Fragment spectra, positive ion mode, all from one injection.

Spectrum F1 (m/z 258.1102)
86.0970/131[C5H12N+] 98.9840/215[H4O4P+] 104.1073/410[C5H14NO+ choline] 110.0355/27 124.9996/1000[C2H6O4P+]
125.9989/24 143.0083/36 166.0612/29 184.0725/728[C5H15NO4P+ phosphocholine head group] 185.0770/77
258.1117/50[C8H21NO6P+ (precursor)]
Result: Level 2: Glycero-3-phosphocholine | C8H20NO6P | [M+H]+ | C[N+](C)(C)CCOP(=O)([O-])OCC(O)CO. Compound class: Lipids and lipid-like molecules > Glycerophospholipids. RT = 19 s

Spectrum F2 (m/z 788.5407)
125.0006/35 137.1294/32 184.0717/1000 185.0764/147 264.2418/36
267.2700/32 282.9371/44 285.1428/36 285.8993/36 307.0333/42
309.9867/53 322.8591/45 325.1766/36 329.1323/34 399.0689/32
461.2877/39 483.8770/33 527.7731/47 528.1721/35 550.8477/48
583.0751/43 583.5657/40[C37H75O4+] 603.5330/429[C39H71O4+] 604.5355/167 605.5522/83[C39H73O4+]
612.6616/35 643.7025/32 661.0073/32 759.0658/44
Result: Fragments are those of a phosphatidylserine. Mass fits PS 36:2, C42H78NO10P, as [M+H]+. RT = 380 s

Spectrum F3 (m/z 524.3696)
104.1086/150 125.0022/85 168.0657/25 184.0721/1000[C9H12O4+•] 216.9848/26
224.9949/40 233.0689/27 239.1319/25 246.9229/31 264.2732/27
265.1029/25 277.2239/31 281.0371/43 283.1556/32 294.0108/27
312.9814/25 319.2005/37 324.0221/39 325.9033/27 328.8531/33
340.7620/31 341.1628/40 341.3077/179[C24H39N+•] 342.3094/81 343.4047/42
393.0154/27 409.0594/33 421.2716/28 445.8044/27 462.5482/40
464.3107/25 465.2382/56 468.7236/25 492.2342/31 507.3481/34
524.3691/157[C26H55NO7P+ (precursor)]
Result: Composition C26H55NO7P+; not identified further. RT = 429 s

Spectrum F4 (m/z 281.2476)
81.0699/506[C6H9+] 85.0658/126 91.0535/339[C7H7+] 93.0694/359[C7H9+] 95.0851/714[C7H11+]
97.0682/150 97.1008/129[C7H13+] 101.0646/96 105.0696/348[C8H9+] 107.0852/454[C8H11+]
108.0888/117 109.1008/551[C8H13+] 111.0828/136 111.1197/101 119.0864/692[C9H11+]
121.1000/170 123.1167/465[C9H15+] 125.0955/122[C8H13O+] 131.0884/260 133.1015/1000[C10H13+]
137.1327/184[C10H17+] 147.1174/694[C11H15+] 151.1458/129 161.1342/227 162.1351/193
163.1482/234[C12H19+] 165.1251/210 167.1444/101 175.1487/308 189.1644/212
193.1562/146 194.1600/112 208.1736/115 245.2267/283[C18H29+ loss of 2 H2O] 246.2248/100
263.2385/111
Result: Composition C18H33O2+; not identified further. Likely class: Fatty Acyls. RT = 485 s

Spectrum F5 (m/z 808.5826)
86.0971/44[C5H12N+] 125.1360/30 146.9817/1000[C2H5NaO4P+] 147.9841/37 164.9939/68
184.0737/391 207.9947/65 465.2388/68 466.2560/22 525.3130/27
603.5329/515 604.5350/203 605.5525/70 623.5004/21 624.5029/24
624.5655/22 625.5170/803 626.5212/384 626.5833/204 627.5195/101
627.5875/95 628.5245/31 749.5059/771[C41H75NaO8P+ loss of C3H9N] 750.5125/293 750.5784/225
751.5200/62 751.5654/95 752.5850/36 806.5724/52 808.5796/905
Result: Tentative: PC 36:2 (C44H84NO8P, [M+Na]+). RT = 513 s

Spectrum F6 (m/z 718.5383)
81.0723/39 95.0852/54[C7H11+] 97.1319/69 104.1069/52[C5H14NO+] 109.1068/52
123.1147/71 165.0185/39 165.0362/49 170.1687/36 177.1591/37
184.0754/332[C12H10NO+] 224.0408/48 239.2380/71[C16H31O+] 248.2645/51 265.2496/91
266.2790/39 313.1924/37 339.2938/39 342.7182/45 368.9528/46
422.2890/38 432.1635/42 442.8787/43 453.3676/36 561.7644/39
575.4995/50 577.5185/1000[C37H69O4+] 578.5255/501[C33H73NO4P+] 579.5259/80 715.5750/35
Result: Composition C39H77NO8P+; not identified further. Likely class: Glycerophospholipids. RT = 524 s

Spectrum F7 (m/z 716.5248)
83.0871/37 84.0892/32 95.0817/29 109.1006/98[C8H13+] 113.1343/30
123.1183/89 125.0051/27 139.1748/32 149.1307/68 161.1318/28
167.1444/24 175.1496/34 184.0751/170[C12H10NO+] 185.0495/27 230.8917/25
239.2393/93 240.2448/33 257.2622/24 261.2227/31 263.2340/44
265.2522/43[C18H33O+] 282.2719/49 283.2824/29 306.2803/68[C20H36NO+] 313.2778/38
326.2692/25 337.2698/52 365.1055/29 404.2874/25 447.2924/32
505.3657/24 575.5048/1000[C37H67O4+] 576.5095/376 577.5187/576[C37H69O4+] 578.5215/247
579.5269/39
Result: Composition C39H75NO8P+; not identified further. Likely class: Glycerophospholipids. RT = 548 s

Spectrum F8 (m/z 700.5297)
89.0581/55 105.0742/57 107.0861/72[C8H11+] 109.1040/48 137.0992/43
147.1153/48 165.1643/35 184.0717/208 196.1826/36 219.2115/40[C16H27+]
223.0655/38 224.0626/41 239.0984/33 263.2396/36 266.2834/50[C18H36N+]
279.2667/159[C19H35O+] 279.2973/47 281.0484/53 284.3008/50 285.0117/38
299.0608/100 337.2750/1000[C21H37O3+] 338.2895/113 339.2858/112 341.0137/48
349.3378/35 355.0711/43 359.0346/119 362.0377/37 364.2627/69
371.1003/40 534.1169/34 559.4996/34 559.5728/38 683.5197/38
698.4359/34
Result: Composition C39H75NO7P+; not identified further. Likely class: Glycerophospholipids. RT = 582 s

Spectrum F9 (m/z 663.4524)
148.0811/32 161.0777/33 175.1323/73 183.1051/32 229.1901/40
235.1332/35 291.2271/59 292.2379/36 308.1164/35 358.1917/40
383.1428/143 439.2029/640[C26H32O4P+] 440.2079/73 447.3074/47 475.2859/45
495.2660/1000[C30H40O4P+] 496.2693/312 497.2737/42 551.3313/430[C34H48O4P+] 552.3360/219[C34H49O4P+•]
607.3923/356[C38H56O4P+ loss of C4H8] 608.3939/93 609.3909/86 609.7562/47 611.4105/35
619.4010/60 663.4514/80[C42H64O4P+ (precursor)]
Result: [M+H]+, C42H63O4P, CC(C)(C)c1ccc(OP(=O)(Oc2ccc(C(C)(C)C)cc2C(C)(C)C)Oc2ccc(C(C)(C)C)cc2C(C)(C)C)c(C(C)(C)C)c1, Tris(2,4-di-tert-butylphenyl)phosphate [level 2]. RT = 667 s

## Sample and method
Source: Homo sapiens
MS platform: maXis
Extract: methanol-water (4:1)
Material: breast milk
Method: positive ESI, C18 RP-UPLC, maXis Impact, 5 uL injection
Clinical group: healthy
Tags: breast milk, GNPS, SEED CMI
